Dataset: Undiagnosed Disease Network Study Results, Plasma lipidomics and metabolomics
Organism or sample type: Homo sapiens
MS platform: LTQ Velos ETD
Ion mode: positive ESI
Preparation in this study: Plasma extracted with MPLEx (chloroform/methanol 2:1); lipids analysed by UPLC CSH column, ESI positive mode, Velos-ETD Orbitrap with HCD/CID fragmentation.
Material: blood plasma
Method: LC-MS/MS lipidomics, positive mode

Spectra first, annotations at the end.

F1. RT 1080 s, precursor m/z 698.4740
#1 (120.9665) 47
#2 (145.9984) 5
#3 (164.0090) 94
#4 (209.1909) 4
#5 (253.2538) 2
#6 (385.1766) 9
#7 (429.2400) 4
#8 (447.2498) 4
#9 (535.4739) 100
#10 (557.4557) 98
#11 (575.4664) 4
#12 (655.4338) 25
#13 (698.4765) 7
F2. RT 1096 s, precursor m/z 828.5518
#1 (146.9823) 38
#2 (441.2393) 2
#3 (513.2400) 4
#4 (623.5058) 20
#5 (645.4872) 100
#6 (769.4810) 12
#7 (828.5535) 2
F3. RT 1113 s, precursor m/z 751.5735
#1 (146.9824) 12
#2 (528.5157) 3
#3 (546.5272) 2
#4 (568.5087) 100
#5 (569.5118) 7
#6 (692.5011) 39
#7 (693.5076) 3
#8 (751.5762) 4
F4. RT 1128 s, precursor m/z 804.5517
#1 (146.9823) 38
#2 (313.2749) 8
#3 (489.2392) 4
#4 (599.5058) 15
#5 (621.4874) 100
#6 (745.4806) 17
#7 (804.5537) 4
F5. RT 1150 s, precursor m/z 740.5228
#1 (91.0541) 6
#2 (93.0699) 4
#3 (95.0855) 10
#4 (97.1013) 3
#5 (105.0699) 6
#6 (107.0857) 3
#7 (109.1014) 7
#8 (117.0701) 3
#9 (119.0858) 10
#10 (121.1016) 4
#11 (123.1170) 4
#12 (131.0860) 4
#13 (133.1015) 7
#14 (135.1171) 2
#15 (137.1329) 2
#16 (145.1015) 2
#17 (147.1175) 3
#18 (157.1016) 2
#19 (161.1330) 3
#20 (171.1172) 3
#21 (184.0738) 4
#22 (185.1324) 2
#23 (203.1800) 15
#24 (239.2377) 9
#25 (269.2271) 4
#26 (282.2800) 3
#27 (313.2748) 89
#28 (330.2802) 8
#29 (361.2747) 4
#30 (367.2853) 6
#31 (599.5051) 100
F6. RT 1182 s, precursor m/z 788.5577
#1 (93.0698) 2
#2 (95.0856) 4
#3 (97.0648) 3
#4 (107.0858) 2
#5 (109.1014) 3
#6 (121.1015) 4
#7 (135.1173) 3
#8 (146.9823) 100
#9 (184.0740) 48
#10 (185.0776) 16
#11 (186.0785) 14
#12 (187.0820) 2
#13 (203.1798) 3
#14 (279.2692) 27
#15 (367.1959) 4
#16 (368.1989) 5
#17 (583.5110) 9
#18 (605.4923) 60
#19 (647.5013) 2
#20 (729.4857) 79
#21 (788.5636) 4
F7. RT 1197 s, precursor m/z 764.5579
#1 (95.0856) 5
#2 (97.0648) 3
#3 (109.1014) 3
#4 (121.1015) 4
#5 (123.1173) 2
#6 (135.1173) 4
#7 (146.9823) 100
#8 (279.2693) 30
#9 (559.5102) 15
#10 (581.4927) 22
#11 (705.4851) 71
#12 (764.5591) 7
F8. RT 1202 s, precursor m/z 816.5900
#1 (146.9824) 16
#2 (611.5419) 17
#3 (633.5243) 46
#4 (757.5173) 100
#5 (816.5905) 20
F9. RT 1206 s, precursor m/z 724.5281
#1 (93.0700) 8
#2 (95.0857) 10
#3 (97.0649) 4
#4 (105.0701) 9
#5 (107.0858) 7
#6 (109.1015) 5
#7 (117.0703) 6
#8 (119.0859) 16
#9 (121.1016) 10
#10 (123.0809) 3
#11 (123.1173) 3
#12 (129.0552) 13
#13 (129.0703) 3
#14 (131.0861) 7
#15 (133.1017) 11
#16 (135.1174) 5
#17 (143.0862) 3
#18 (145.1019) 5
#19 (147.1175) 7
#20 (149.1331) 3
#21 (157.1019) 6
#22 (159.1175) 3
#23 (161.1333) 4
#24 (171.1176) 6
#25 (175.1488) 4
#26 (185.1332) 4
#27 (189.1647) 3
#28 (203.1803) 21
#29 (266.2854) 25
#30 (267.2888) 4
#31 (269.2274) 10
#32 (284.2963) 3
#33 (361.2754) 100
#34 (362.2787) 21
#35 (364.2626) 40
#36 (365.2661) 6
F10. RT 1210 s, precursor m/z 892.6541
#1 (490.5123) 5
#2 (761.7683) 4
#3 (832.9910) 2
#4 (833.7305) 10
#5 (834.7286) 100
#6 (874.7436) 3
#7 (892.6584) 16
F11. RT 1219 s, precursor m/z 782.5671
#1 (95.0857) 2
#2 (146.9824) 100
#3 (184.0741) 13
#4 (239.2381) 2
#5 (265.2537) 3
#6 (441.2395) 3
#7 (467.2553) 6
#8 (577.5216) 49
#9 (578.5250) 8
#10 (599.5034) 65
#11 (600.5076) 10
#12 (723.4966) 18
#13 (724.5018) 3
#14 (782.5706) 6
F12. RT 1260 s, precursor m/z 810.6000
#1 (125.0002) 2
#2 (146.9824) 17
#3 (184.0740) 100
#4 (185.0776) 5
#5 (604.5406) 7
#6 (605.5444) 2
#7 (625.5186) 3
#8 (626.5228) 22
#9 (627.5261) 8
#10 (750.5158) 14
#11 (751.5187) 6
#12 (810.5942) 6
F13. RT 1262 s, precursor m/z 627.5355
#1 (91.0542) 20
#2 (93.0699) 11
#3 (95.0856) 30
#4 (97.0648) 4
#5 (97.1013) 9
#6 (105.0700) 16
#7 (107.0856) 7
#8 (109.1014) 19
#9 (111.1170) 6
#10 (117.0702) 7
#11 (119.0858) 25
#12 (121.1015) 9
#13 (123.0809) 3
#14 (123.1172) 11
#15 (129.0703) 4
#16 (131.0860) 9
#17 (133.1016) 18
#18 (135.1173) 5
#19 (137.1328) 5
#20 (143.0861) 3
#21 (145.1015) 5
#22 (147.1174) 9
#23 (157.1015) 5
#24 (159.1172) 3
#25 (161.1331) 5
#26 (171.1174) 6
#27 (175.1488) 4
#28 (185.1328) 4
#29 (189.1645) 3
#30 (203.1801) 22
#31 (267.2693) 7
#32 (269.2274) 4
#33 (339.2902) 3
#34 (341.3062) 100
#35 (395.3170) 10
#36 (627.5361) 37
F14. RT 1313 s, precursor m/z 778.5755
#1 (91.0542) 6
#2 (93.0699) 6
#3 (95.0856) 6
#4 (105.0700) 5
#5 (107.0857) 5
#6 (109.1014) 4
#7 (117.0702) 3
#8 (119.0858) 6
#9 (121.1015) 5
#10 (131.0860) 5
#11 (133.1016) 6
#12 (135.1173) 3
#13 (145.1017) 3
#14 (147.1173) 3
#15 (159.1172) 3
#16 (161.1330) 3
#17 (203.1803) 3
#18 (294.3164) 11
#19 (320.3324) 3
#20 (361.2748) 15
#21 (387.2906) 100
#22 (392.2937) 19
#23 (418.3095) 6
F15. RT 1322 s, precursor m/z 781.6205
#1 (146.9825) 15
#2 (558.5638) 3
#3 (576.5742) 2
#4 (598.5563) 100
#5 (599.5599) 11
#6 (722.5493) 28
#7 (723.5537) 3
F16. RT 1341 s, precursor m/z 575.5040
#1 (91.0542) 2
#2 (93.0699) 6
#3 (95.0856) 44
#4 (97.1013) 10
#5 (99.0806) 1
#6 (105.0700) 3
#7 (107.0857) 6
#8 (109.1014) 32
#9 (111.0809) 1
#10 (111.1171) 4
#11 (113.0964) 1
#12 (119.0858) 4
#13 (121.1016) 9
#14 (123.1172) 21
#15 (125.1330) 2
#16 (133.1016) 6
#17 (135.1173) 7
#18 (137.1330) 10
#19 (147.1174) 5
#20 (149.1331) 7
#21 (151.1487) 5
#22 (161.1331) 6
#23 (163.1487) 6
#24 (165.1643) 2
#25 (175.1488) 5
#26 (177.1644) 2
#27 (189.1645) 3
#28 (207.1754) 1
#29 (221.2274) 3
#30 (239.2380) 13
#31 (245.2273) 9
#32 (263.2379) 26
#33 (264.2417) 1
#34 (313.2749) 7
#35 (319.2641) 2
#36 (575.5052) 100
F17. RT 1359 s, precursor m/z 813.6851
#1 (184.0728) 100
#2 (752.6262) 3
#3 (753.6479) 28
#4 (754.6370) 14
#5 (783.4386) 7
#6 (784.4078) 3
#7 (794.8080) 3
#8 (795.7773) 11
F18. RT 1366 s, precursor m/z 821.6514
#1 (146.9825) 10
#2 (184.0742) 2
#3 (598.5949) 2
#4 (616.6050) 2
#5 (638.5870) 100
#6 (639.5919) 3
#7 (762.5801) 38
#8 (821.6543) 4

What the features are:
F1 (698.4740): Ion C36H70NNaO8P+, likely [M+Na]+ of C36H70NO8P; structure open. Class: Glycerophospholipids.
Peak formulas, by exact mass: 145.9984 = C2H6NNaO3P+; 164.0090 = C2H8NNaO4P+; 385.1766 = C17H31NaO6P+; 557.4557 = C34H62NaO4+; 655.4338 = C34H65NaO8P+ loss of C2H5N; 698.4765 = precursor
F2 (828.5518): Ion C46H80NNaO8P+, likely [M+Na]+ of C46H80NO8P; structure open. Class: Glycerophospholipids. Confidence 0.98.
Peak formulas, by exact mass: 146.9823 = C2H5NaO4P+; 513.2400 = C27H39NaO6P+; 769.4810 = C43H71NaO8P+ loss of C3H9N; 828.5535 = precursor
F3 (751.5735): Ion C41H81N2NaO6P+, likely [M+Na]+ of C41H81N2O6P; structure open. Class: Sphingolipids. Confidence 0.95.
Peak formulas, by exact mass: 146.9824 = C2H5NaO4P+; 692.5011 = C38H72NNaO6P+ loss of C3H9N; 751.5762 = precursor
F4 (804.5517): Ion C44H80NNaO8P+, likely [M+Na]+ of C44H80NO8P; structure open. Class: Glycerophospholipids. Confidence 0.95.
Peak formulas, by exact mass: 146.9823 = C2H5NaO4P+; 313.2749 = C19H37O3+; 489.2392 = C25H39NaO6P+; 745.4806 = C41H71NaO8P+ loss of C3H9N; 804.5537 = precursor
F5 (740.5228): Level 3: PE 36:4 | C41H74NO8P | [M+H]+.
Peak formulas, by exact mass: 91.0541 = C7H7+; 93.0699 = C7H9+; 95.0855 = C7H11+; 105.0699 = C8H9+; 109.1014 = C8H13+; 119.0858 = C9H11+; 121.1016 = C9H13+; 123.1170 = C9H15+; 133.1015 = C10H13+; 203.1800 = C15H23+; 239.2377 = C16H31O+; 269.2271 = C20H29+; 313.2748 = C19H37O3+; 330.2802 = C22H36NO+; 361.2747 = C23H37O3+; 367.2853 = C22H39O4+; 599.5051 = C39H67O4+
F6 (788.5577): Lipid PC O-36:5 (C44H80NO7P, [M+Na]+); chains and positions are not fixed.
Peak formulas, by exact mass: 95.0856 = C7H11+; 146.9823 = C2H5NaO4P+; 279.2692 = C19H35O+; 583.5110 = C39H67O3+; 729.4857 = C41H71NaO7P+ loss of C3H9N; 788.5636 = precursor
F7 (764.5579): Ion C42H80NNaO7P+, likely [M+Na]+ of C42H80NO7P; structure open. Class: Glycerophospholipids.
Peak formulas, by exact mass: 95.0856 = C7H11+; 121.1015 = C9H13+; 146.9823 = C2H5NaO4P+; 279.2693 = C19H35O+; 705.4851 = C39H71NaO7P+ loss of C3H9N; 764.5591 = precursor
F8 (816.5900): Ion C46H84NNaO7P+, likely [M+Na]+ of C46H84NO7P; structure open. Class: Glycerophospholipids. Confidence 0.95.
Peak formulas, by exact mass: 146.9824 = C2H5NaO4P+; 757.5173 = C43H75NaO7P+ loss of C3H9N; 816.5905 = precursor
F9 (724.5281): Composition C41H75NO7P+; not identified further. Class: Glycerophospholipids.
Peak formulas, by exact mass: 93.0700 = C7H9+; 95.0857 = C7H11+; 105.0701 = C8H9+; 107.0858 = C8H11+; 109.1015 = C8H13+; 117.0703 = C9H9+; 119.0859 = C9H11+; 121.1016 = C9H13+; 129.0552 = C6H9O3+; 131.0861 = C10H11+; 133.1017 = C10H13+; 135.1174 = C10H15+; 145.1019 = C11H13+; 147.1175 = C11H15+; 157.1019 = C12H13+; 161.1333 = C12H17+; 171.1176 = C13H15+; 203.1803 = C15H23+; 266.2854 = C18H36N+; 269.2274 = C20H29+; 361.2754 = C23H37O3+
F10 (892.6541): Unknown.
F11 (782.5671): Lipid PC 34:1 (C42H82NO8P, [M+Na]+); chains and positions are not fixed.
Peak formulas, by exact mass: 146.9824 = C2H5NaO4P+; 467.2553 = C23H41NaO6P+; 577.5216 = C37H69O4+; 723.4966 = C39H73NaO8P+ loss of C3H9N; 782.5706 = precursor
F12 (810.6000): Ion C46H85NO8P+, likely [M+H]+ of C46H84NO8P; structure open. Class: Glycerophospholipids. Confidence 0.99.
Peak formulas, by exact mass: 184.0740 = C5H15NO4P+; 604.5406 = C35H75NO4P+; 810.5942 = precursor
F13 (627.5355): Ion C41H71O4+, likely [M+H-H2O]+ of C41H72O5; structure open. Class: Glycerolipids. Confidence 0.95.
Peak formulas, by exact mass: 91.0542 = C7H7+; 93.0699 = C7H9+; 95.0856 = C7H11+; 97.1013 = C7H13+; 105.0700 = C8H9+; 107.0856 = C8H11+; 109.1014 = C8H13+; 111.1170 = C8H15+; 117.0702 = C9H9+; 119.0858 = C9H11+; 121.1015 = C9H13+; 123.1172 = C9H15+; 131.0860 = C10H11+; 133.1016 = C10H13+; 135.1173 = C10H15+; 137.1328 = C10H17+; 145.1015 = C11H13+; 147.1174 = C11H15+; 157.1015 = C12H13+; 161.1331 = C12H17+; 171.1174 = C13H15+; 203.1801 = C15H23+; 267.2693 = C18H35O+; 269.2274 = C20H29+; 341.3062 = C21H41O3+; 395.3170 = C24H43O4+; 627.5361 = precursor
F14 (778.5755): Composition C45H81NO7P+; not identified further. Class: Glycerophospholipids.
Peak formulas, by exact mass: 91.0542 = C7H7+; 93.0699 = C7H9+; 95.0856 = C7H11+; 105.0700 = C8H9+; 107.0857 = C8H11+; 119.0858 = C9H11+; 121.1015 = C9H13+; 131.0860 = C10H11+; 133.1016 = C10H13+; 294.3164 = C20H40N+; 361.2748 = C23H37O3+; 387.2906 = C25H39O3+
F15 (781.6205): Ion C43H87N2NaO6P+, likely [M+Na]+ of C43H87N2O6P; structure open. Class: Sphingolipids. Confidence 0.94.
Peak formulas, by exact mass: 146.9825 = C2H5NaO4P+; 722.5493 = C40H78NNaO6P+ loss of C3H9N
F16 (575.5040): Ion C37H67O4+, likely [M+H-H2O]+ of C37H68O5; structure open. Class: Glycerolipids. Confidence 0.95.
Peak formulas, by exact mass: 91.0542 = C7H7+; 93.0699 = C7H9+; 95.0856 = C7H11+; 97.1013 = C7H13+; 105.0700 = C8H9+; 107.0857 = C8H11+; 109.1014 = C8H13+; 111.1171 = C8H15+; 119.0858 = C9H11+; 121.1016 = C9H13+; 123.1172 = C9H15+; 125.1330 = C9H17+; 133.1016 = C10H13+; 135.1173 = C10H15+; 137.1330 = C10H17+; 147.1174 = C11H15+; 149.1331 = C11H17+; 151.1487 = C11H19+; 161.1331 = C12H17+; 163.1487 = C12H19+; 165.1643 = C12H21+; 175.1488 = C13H19+; 177.1644 = C13H21+; 189.1645 = C14H21+; 221.2274 = C16H29+; 239.2380 = C16H31O+; 245.2273 = C18H29+; 263.2379 = C18H31O+; 313.2749 = C19H37O3+; 319.2641 = C21H35O2+; 575.5052 = precursor
F17 (813.6851): [M+H]+ of SM 42:2;O2, C47H93N2O6P (rule-based lipid annotation).
Peak formulas, by exact mass: 184.0728 = C5H15NO4P+
F18 (821.6514): Ion C46H91N2NaO6P+, likely [M+Na]+ of C46H91N2O6P; structure open. Class: Sphingolipids.
Peak formulas, by exact mass: 146.9825 = C2H5NaO4P+; 762.5801 = C43H82NNaO6P+ loss of C3H9N; 821.6543 = precursor
